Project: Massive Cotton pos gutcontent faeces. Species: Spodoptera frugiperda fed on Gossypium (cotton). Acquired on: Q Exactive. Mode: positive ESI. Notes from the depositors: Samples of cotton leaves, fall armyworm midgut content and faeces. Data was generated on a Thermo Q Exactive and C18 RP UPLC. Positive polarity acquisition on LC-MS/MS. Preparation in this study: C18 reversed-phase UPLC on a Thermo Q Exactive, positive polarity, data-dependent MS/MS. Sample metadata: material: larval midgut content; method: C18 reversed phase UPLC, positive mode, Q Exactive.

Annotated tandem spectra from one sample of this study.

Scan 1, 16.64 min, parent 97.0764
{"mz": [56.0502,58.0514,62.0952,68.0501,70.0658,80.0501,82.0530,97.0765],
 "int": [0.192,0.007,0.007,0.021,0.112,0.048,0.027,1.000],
 "assignment": ["C3H6N+ loss of C2H3N","","","C4H6N+ loss of CH3N","C4H8N+ loss of HCN","C5H6N+ loss of NH3","","precursor"]}
Ion formula C5H9N2+; adduct and structure open.

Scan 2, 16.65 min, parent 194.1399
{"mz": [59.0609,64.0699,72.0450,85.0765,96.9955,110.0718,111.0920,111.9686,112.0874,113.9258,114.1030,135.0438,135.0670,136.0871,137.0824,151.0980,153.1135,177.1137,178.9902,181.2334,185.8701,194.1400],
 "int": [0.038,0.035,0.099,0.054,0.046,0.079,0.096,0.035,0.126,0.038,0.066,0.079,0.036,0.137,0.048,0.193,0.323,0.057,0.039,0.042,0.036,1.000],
 "assignment": ["C2H7N2+","","","C4H9N2+","","C5H8N3+ loss of C4H8N2","C6H11N2+ loss of C3H5N3","","C5H10N3+ loss of C4H6N2","","C5H12N3+ loss of C4H4N2","","C6H7N4+ loss of C3H9N","C7H10N3+ loss of C2H6N2","C6H9N4+ loss of C3H7N","C7H11N4+ loss of C2H5N","C7H13N4+ loss of C2H3N","","","","","precursor"]}
Ion formula C9H16N5+; adduct and structure open.

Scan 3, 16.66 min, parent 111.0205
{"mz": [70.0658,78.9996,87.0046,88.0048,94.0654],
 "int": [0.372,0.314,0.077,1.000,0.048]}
No confident match or formula.

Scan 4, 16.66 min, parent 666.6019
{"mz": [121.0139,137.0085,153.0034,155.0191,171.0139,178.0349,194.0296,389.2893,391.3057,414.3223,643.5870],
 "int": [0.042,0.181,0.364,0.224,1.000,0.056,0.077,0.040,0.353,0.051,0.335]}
No confident match or formula.

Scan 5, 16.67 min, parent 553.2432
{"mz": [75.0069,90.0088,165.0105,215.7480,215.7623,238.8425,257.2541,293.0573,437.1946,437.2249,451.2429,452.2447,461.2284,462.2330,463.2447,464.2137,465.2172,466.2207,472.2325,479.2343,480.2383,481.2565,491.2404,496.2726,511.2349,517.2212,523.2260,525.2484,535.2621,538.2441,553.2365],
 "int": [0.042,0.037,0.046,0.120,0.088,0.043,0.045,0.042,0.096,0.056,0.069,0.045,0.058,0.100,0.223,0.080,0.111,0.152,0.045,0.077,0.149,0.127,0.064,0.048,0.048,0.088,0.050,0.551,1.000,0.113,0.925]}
Unassigned.

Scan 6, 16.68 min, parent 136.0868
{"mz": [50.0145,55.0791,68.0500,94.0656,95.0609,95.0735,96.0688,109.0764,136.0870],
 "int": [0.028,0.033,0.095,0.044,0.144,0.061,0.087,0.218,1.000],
 "assignment": ["C4H2+•","","C4H6N+ loss of C3H4N2","C6H8N+ loss of CH2N2","C5H7N2+ loss of C2H3N","","","C6H9N2+ loss of HCN","precursor"]}
Ion formula C7H10N3+; adduct and structure open.

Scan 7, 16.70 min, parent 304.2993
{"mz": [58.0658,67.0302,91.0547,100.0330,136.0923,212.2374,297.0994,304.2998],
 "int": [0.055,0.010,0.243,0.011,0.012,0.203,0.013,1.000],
 "assignment": ["C3H8N+","","C7H7+","","","C14H30N+ loss of C7H8","","precursor"]}
[M]+ of C21H38N: Benzododecinium, CCCCCCCCCCCC[N+](C)(C)Cc1ccccc1, or an isomer much like it. Class: Benzene and substituted derivatives.
Ranked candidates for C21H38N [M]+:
- Benzododecinium, CCCCCCCCCCCC[N+](C)(C)Cc1ccccc1, p=0.96
- not listed, p=0.04

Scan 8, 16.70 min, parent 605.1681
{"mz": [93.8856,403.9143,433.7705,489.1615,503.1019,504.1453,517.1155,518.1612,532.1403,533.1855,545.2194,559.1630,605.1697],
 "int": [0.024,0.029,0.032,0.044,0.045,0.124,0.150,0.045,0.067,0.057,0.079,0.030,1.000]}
Unassigned.

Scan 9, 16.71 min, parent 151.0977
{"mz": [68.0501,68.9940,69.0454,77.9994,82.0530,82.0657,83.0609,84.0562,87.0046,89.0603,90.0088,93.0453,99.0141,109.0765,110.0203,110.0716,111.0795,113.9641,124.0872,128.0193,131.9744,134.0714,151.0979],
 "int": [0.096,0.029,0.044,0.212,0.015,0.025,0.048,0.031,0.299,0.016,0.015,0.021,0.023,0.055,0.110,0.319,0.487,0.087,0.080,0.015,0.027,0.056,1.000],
 "assignment": ["C4H6N+ loss of C3H5N3","","C3H5N2+ loss of C4H6N2","","","C5H8N+ loss of C2H3N3","C4H7N2+ loss of C3H4N2","C3H6N3+ loss of C4H5N","","","","C5H5N2+ loss of C2H6N2","","C6H9N2+ loss of CH2N2","","C5H8N3+ loss of C2H3N","","","C6H10N3+ loss of HCN","","","C7H8N3+ loss of NH3","precursor"]}
Ion formula C7H11N4+; adduct and structure open.

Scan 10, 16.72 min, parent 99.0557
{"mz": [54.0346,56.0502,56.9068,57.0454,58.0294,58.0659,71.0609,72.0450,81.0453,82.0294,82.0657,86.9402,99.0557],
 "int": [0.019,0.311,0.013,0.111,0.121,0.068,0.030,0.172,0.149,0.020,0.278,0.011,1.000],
 "assignment": ["C3H4N+ loss of CH3NO","C3H6N+ loss of HNCO","","C2H5N2+ loss of C2H2O","C2H4NO+ loss of C2H3N","","C3H7N2+ loss of CO","C3H6NO+ loss of HCN","C4H5N2+ loss of H2O","C4H4NO+ loss of NH3","","","precursor"]}
Ion formula C4H7N2O+; adduct and structure open.

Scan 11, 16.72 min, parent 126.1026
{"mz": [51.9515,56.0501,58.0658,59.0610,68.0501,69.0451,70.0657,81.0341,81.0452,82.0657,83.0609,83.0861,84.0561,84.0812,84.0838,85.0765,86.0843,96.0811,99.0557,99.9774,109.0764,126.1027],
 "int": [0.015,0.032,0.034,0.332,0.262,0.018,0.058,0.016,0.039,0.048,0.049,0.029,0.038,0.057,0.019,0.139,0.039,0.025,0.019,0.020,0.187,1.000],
 "assignment": ["","C3H6N+ loss of C3H6N2","C3H8N+ loss of C3H4N2","C2H7N2+ loss of C4H5N","C4H6N+ loss of C2H6N2","C3H5N2+ loss of C3H7N","C4H8N+ loss of C2H4N2","","C4H5N2+ loss of C2H7N","C5H8N+ loss of CH4N2","C4H7N2+ loss of C2H5N","","C3H6N3+ loss of C3H6","C5H10N+ loss of CH2N2","","C4H9N2+ loss of C2H3N","","","","","C6H9N2+ loss of NH3","precursor"]}
Ion formula C6H12N3+; adduct and structure open.

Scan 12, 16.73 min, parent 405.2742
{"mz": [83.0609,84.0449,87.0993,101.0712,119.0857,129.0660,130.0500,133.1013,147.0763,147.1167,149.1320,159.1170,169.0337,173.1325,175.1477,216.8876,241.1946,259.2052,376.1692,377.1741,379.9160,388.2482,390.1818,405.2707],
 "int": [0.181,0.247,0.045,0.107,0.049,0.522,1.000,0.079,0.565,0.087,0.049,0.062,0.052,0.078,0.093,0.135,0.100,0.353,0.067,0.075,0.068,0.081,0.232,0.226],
 "assignment": ["C4H7N2+","C4H6NO+","","C4H9N2O+","C9H11+","C5H9N2O2+","C5H8NO3+","C10H13+","C5H11N2O3+","C11H15+","C11H17+","C12H15+","","C13H17+","C13H19+","","","","","","","","",""]}
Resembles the [M+H]+ spectrum of FA 20:3 amide of glutamine (m/z 435.3217); the precursor differs by -C2H6. Ion C23H37N2O4+, neutral C23H36N2O4. Treat the relationship as a lead only.

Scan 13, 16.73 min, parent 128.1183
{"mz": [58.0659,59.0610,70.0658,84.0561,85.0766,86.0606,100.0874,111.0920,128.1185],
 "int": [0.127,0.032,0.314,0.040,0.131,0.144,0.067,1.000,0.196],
 "assignment": ["C3H8N+ loss of C3H6N2","","C4H8N+ loss of C2H6N2","C3H6N3+ loss of C3H8","C4H9N2+ loss of C2H5N","","C4H10N3+ loss of C2H4","C6H11N2+ loss of NH3","precursor"]}
Ion formula C6H14N3+; adduct and structure open.
Ranked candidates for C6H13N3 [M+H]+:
- (2-methyl-1,4,5,6-tetrahydropyrimidin-6-yl)methanamine, CC1=NCCC(CN)N1, p=0.12
- 3-(3-aminopropylamino)propanenitrile, N#CCCNCCCN, p=0.06
- not listed, p=0.82

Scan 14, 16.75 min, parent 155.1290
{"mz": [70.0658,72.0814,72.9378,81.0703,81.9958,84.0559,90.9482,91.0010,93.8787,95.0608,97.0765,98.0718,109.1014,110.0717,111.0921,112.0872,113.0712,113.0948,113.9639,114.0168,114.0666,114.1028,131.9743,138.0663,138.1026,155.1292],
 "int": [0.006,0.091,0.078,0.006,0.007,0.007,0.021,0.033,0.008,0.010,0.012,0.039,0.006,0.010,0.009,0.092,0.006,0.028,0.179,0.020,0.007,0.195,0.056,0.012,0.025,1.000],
 "assignment": ["","C4H10N+ loss of C3H5N3","","","","","","","","C5H7N2+ loss of C2H8N2","C5H9N2+ loss of C2H6N2","C4H8N3+ loss of C3H7N","","C5H8N3+ loss of C2H7N","C6H11N2+ loss of CH4N2","C5H10N3+ loss of C2H5N","","","","","","C5H12N3+ loss of C2H3N","","","C7H12N3+ loss of NH3","precursor"]}
Ion formula C7H15N4+; adduct and structure open.

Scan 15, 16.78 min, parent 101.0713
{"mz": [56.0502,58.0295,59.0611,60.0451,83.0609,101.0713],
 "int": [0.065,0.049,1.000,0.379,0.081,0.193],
 "assignment": ["C3H6N+ loss of CH3NO","C2H4NO+ loss of C2H5N","C2H7N2+ loss of C2H2O","C2H6NO+ loss of C2H3N","C4H7N2+ loss of H2O","precursor"]}
Ion formula C4H9N2O+; adduct and structure open.

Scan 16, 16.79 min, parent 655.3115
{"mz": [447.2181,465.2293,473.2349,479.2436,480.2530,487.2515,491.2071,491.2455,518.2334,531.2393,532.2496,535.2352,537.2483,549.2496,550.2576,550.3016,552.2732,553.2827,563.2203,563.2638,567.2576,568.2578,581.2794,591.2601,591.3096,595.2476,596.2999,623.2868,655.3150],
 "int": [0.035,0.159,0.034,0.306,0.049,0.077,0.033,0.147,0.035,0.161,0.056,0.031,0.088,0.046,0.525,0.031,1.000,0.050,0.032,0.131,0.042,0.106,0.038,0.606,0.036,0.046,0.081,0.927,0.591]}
No annotation.

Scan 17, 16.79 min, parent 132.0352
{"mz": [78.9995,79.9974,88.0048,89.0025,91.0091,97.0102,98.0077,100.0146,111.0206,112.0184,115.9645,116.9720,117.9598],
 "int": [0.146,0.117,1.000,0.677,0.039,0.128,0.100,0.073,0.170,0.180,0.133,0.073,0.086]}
Unassigned.

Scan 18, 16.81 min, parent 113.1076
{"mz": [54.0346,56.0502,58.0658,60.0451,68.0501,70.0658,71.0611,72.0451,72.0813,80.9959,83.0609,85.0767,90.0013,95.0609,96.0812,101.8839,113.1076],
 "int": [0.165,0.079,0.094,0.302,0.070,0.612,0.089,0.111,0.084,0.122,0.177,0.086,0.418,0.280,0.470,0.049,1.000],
 "assignment": ["C3H4N+ loss of C3H9N","C3H6N+ loss of C3H7N","C3H8N+ loss of C3H5N","","C4H6N+ loss of C2H7N","C4H8N+ loss of C2H5N","C3H7N2+ loss of C3H6","","C4H10N+ loss of C2H3N","","C4H7N2+ loss of C2H6","C4H9N2+ loss of C2H4","","","C6H10N+ loss of NH3","","precursor"]}
Ion formula C6H13N2+; adduct and structure open. May be an in-source fragment.
